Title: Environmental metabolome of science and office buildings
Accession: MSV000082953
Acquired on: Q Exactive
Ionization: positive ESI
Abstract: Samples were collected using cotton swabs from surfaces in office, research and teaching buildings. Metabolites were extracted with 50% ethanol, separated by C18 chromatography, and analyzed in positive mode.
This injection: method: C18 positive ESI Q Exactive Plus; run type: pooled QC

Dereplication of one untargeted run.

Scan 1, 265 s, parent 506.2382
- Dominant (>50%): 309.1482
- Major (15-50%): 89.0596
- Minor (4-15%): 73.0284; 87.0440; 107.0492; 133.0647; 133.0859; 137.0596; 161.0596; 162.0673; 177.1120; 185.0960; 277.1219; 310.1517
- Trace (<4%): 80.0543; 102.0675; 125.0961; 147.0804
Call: C26H36NO9+; most likely C26H32O9 as [M+NH4]+. No structure assigned.
Peak formulas, by exact mass: 73.0284 C3H5O2+; 87.0440 C4H7O2+; 89.0596 C4H9O2+; 107.0492 C7H7O+; 133.0647 C9H9O+; 133.0859 C6H13O3+; 137.0596 C8H9O2+; 161.0596 C10H9O2+; 177.1120 C8H17O4+; 185.0960 C13H13O+; 277.1219 C19H17O2+; 309.1482 C20H21O3+

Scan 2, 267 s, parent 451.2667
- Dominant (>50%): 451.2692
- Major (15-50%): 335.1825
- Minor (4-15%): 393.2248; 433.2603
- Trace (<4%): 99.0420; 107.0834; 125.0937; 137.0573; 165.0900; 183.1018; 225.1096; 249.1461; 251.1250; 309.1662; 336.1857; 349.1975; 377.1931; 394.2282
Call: Unassigned.

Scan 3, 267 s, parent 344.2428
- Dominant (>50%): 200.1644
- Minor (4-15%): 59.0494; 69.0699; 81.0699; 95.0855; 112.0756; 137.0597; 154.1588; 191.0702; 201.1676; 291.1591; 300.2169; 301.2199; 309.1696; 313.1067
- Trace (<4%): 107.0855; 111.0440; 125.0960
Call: Ion formula C18H34NO5+; adduct and structure open.
Peak formulas, by exact mass: 59.0494 C3H7O+; 69.0699 C5H9+; 81.0699 C6H9+; 95.0855 C7H11+; 137.0597 C8H9O2+; 154.1588 C10H20N+; 200.1644 C11H22NO2+; 300.2169 C16H30NO4+
